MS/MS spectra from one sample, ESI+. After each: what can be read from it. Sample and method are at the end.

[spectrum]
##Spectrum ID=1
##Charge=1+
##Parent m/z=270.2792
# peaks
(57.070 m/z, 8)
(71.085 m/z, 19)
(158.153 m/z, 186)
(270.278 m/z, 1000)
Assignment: C17H36NO+; most likely C17H35NO as [M+H]+. No structure assigned. Retention time: 636 s.
Structure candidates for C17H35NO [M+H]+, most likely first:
  N-octylnonanamide, CCCCCCCCNC(=O)CCCCCCCC, p=15%
  N,N-dioctylformamide, CCCCCCCCN(C=O)CCCCCCCC, p=5%
  N-(2-ethylhexyl)nonanamide, CCCCCCCCC(=O)NCC(CC)CCCC, p=3%
  other, p=77%
Peak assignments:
  270.278 = C17H36NO+ (precursor)
  158.153 = C9H20NO+
  71.085 = C5H11+
  57.070 = C4H9+

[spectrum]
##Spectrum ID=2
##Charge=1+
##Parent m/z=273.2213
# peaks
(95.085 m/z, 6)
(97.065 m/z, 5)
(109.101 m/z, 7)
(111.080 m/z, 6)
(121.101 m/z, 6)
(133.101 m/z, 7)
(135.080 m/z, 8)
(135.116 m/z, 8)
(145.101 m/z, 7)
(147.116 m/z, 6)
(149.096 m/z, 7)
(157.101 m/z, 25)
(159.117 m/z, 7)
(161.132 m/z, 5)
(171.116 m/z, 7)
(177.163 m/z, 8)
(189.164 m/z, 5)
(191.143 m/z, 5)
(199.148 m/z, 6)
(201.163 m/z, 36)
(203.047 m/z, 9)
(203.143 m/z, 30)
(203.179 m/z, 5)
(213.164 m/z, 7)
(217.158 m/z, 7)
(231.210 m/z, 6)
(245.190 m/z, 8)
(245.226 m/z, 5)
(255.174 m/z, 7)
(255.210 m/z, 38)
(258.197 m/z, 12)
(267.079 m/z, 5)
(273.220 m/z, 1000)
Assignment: Ion formula C19H29O+; adduct and structure open. Retention time: 645 s.
Peak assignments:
  273.220 = C19H29O+ (precursor)
  258.197 = C18H26O+•
  255.210 = C19H27+ loss of H2O
  231.210 = C17H27+ loss of C2H2O
  217.158 = C15H21O+ loss of C4H8
  203.179 = C15H23+ loss of C4H6O
  203.143 = C14H19O+ loss of C5H10
  201.163 = C15H21+ loss of C4H8O
  199.148 = C15H19+ loss of C4H10O
  191.143 = C13H19O+ loss of C6H10
  189.164 = C14H21+ loss of C5H8O
  177.163 = C13H21+ loss of C6H8O
  171.116 = C13H15+
  161.132 = C12H17+
  159.117 = C12H15+
  157.101 = C12H13+
  149.096 = C10H13O+
  147.116 = C11H15+
  145.101 = C11H13+
  135.116 = C10H15+
  135.080 = C9H11O+
  133.101 = C10H13+
  121.101 = C9H13+
  111.080 = C7H11O+
  109.101 = C8H13+
  97.065 = C6H9O+
  95.085 = C7H11+

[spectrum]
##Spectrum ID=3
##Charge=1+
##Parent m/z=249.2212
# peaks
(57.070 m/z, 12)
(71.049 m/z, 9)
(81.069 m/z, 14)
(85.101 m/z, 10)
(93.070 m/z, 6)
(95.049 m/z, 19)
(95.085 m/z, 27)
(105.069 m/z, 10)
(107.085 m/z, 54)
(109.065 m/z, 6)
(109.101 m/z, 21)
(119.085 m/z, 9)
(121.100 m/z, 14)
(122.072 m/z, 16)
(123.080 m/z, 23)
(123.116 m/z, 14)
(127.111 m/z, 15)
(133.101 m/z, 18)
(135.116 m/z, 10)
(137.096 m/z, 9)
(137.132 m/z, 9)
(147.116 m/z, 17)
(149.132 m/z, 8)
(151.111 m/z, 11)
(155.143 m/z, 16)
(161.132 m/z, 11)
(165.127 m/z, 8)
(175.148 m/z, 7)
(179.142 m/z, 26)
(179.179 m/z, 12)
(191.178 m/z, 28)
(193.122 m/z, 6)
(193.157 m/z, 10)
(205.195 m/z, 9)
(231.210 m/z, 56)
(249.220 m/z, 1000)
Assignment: Ion formula C17H29O+; adduct and structure open. Retention time: 647 s.
Peak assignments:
  249.220 = C17H29O+ (precursor)
  231.210 = C17H27+ loss of H2O
  205.195 = C15H25+ loss of C2H4O
  193.157 = C13H21O+ loss of C4H8
  191.178 = C14H23+ loss of C3H6O
  179.179 = C13H23+ loss of C4H6O
  179.142 = C12H19O+ loss of C5H10
  175.148 = C13H19+ loss of C4H10O
  165.127 = C11H17O+ loss of C6H12
  161.132 = C12H17+ loss of C5H12O
  155.143 = C10H19O+ loss of C7H10
  151.111 = C10H15O+ loss of C7H14
  149.132 = C11H17+
  147.116 = C11H15+
  137.132 = C10H17+
  137.096 = C9H13O+
  135.116 = C10H15+
  133.101 = C10H13+
  127.111 = C8H15O+
  123.116 = C9H15+
  123.080 = C8H11O+
  122.072 = C8H10O+•
  121.100 = C9H13+
  119.085 = C9H11+
  109.101 = C8H13+
  109.065 = C7H9O+
  107.085 = C8H11+
  105.069 = C8H9+
  95.085 = C7H11+
  95.049 = C6H7O+
  93.070 = C7H9+
  85.101 = C6H13+
  81.069 = C6H9+
  71.049 = C4H7O+
  57.070 = C4H9+

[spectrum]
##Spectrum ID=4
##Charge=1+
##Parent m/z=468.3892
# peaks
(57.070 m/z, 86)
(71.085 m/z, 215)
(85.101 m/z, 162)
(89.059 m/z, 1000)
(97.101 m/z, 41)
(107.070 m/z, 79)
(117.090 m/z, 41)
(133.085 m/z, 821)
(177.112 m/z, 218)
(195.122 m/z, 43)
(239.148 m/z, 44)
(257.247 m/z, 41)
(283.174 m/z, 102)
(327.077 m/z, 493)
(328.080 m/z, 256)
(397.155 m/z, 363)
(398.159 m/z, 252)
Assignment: C24H54NO7+; most likely C24H50O7 as [M+NH4]+. No structure assigned. Likely class: Organooxygen compounds. Retention time: 659 s.
Structure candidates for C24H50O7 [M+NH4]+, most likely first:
  Hexaethylene glycol monododecyl ether, CCCCCCCCCCCCOCCOCCOCCOCCOCCOCCO, p=48%
  other, p=52%
Peak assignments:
  283.174 = C12H27O7+
  257.247 = C16H33O2+
  239.148 = C10H23O6+
  195.122 = C8H19O5+
  117.090 = C6H13O2+
  107.070 = C4H11O3+
  97.101 = C7H13+
  85.101 = C6H13+
  71.085 = C5H11+
  57.070 = C4H9+

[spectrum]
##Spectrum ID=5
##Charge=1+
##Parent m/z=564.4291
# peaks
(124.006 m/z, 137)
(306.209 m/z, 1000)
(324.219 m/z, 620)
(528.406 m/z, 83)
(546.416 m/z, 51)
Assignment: C30H62NO6S+; most likely C30H61NO6S as [M+H]+. No structure assigned. Likely class: Fatty Acyls. Retention time: 670 s.
Structure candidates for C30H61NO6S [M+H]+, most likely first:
  CCCCCCCCCCCCCC(O)C(=O)NC(CS(=O)(=O)O)C(O)CCCCCCCCCCCC, p=13%
  other, p=87%
Peak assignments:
  546.416 = C30H60NO5S+ loss of H2O
  528.406 = C30H58NO4S+ loss of 2 H2O
  324.219 = C15H34NO4S+
  306.209 = C15H32NO3S+
  124.006 = C2H6NO3S+

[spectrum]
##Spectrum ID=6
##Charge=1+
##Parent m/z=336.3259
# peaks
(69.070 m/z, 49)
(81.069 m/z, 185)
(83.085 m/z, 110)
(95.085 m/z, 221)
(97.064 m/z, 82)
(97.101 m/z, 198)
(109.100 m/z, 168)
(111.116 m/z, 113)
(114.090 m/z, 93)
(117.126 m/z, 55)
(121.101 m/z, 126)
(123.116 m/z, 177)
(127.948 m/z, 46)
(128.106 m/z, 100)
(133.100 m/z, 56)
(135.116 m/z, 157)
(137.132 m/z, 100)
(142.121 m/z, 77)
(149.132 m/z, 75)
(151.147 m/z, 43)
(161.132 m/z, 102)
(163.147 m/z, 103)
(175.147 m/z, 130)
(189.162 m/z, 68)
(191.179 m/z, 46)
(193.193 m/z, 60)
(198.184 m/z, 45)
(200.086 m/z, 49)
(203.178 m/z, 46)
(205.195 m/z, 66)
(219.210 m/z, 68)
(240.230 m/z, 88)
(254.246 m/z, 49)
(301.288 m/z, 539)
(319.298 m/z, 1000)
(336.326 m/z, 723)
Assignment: Ion formula C22H42NO+; adduct and structure open. Retention time: 687 s.
Peak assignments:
  336.326 = C22H42NO+ (precursor)
  319.298 = C22H39O+ loss of NH3
  301.288 = C22H37+ loss of H2O + NH3
  240.230 = C15H30NO+ loss of C7H12
  219.210 = C16H27+
  205.195 = C15H25+
  198.184 = C12H24NO+
  191.179 = C14H23+
  175.147 = C13H19+
  163.147 = C12H19+
  161.132 = C12H17+
  151.147 = C11H19+
  149.132 = C11H17+
  142.121 = C8H16NO+
  137.132 = C10H17+
  135.116 = C10H15+
  133.100 = C10H13+
  128.106 = C7H14NO+
  123.116 = C9H15+
  121.101 = C9H13+
  117.126 = C7H17O+
  114.090 = C6H12NO+
  111.116 = C8H15+
  109.100 = C8H13+
  97.101 = C7H13+
  97.064 = C6H9O+
  95.085 = C7H11+
  83.085 = C6H11+
  81.069 = C6H9+
  69.070 = C5H9+

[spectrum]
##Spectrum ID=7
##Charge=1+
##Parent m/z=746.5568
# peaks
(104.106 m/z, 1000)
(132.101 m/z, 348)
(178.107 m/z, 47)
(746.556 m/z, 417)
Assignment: C44H76NO8+; most likely C44H75NO8 as [M+H]+. No structure assigned. Likely class: Glycerolipids. Retention time: 688 s.
Peak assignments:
  746.556 = C44H76NO8+ (precursor)
  178.107 = C7H16NO4+
  132.101 = C6H14NO2+
  104.106 = C5H14NO+

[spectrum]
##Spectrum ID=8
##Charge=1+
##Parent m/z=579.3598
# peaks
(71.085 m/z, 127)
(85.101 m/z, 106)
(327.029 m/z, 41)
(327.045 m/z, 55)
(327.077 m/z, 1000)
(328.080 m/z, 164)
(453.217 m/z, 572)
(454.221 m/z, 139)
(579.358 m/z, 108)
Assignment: C36H52O4P+; most likely C36H51O4P as [M+H]+. No structure assigned. Likely class: Organic phosphoric acids and derivatives. Retention time: 764 s.
Structure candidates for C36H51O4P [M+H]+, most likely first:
  bis(4-nonylphenyl) phenyl phosphate, CCCCCCCCCc1ccc(OP(=O)(Oc2ccccc2)Oc2ccc(CCCCCCCCC)cc2)cc1, p=5%
  bis(2-nonylphenyl) phenyl phosphate, CCCCCCCCCc1ccccc1OP(=O)(Oc1ccccc1)Oc1ccccc1CCCCCCCCC, p=5%
  other, p=90%
Peak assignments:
  579.358 = C36H52O4P+ (precursor)
  453.217 = C27H34O4P+
  327.077 = C18H16O4P+
  85.101 = C6H13+
  71.085 = C5H11+

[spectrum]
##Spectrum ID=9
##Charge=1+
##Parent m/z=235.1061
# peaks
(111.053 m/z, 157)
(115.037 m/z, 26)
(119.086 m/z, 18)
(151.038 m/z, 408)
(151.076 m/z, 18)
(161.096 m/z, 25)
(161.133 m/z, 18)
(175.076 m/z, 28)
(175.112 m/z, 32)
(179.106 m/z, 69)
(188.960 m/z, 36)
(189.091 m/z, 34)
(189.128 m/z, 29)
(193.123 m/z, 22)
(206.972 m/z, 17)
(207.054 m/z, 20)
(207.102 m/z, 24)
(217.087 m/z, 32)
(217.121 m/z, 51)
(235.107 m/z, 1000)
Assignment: No confident match or formula. Retention time: 893 s.

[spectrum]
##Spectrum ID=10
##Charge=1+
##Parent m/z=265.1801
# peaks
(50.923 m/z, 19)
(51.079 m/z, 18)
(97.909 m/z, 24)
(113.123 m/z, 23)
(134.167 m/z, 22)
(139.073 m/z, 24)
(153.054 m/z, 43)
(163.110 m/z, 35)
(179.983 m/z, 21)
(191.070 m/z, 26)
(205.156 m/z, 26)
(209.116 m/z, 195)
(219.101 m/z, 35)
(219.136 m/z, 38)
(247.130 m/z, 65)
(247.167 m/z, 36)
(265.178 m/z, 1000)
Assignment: Ion formula C16H25O3+; adduct and structure open. Retention time: 937 s.
Peak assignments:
  265.178 = C16H25O3+ (precursor)
  247.167 = C16H23O2+ loss of H2O
  219.136 = C14H19O2+ loss of C2H6O
  209.116 = C12H17O3+ loss of C4H8
  163.110 = C11H15O+
  153.054 = C8H9O3+

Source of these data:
Source given for the study: environmental samples
Instrument: LTQ Orbitrap Elite
Method: LC-MS/MS positive mode, LTQ Orbitrap Elite
Material: seawater or river water
Extract: PPL solid-phase extraction
Setting: pier ocean water
Latitude and longitude as deposited: 32.87 N, 117.26 W
Title: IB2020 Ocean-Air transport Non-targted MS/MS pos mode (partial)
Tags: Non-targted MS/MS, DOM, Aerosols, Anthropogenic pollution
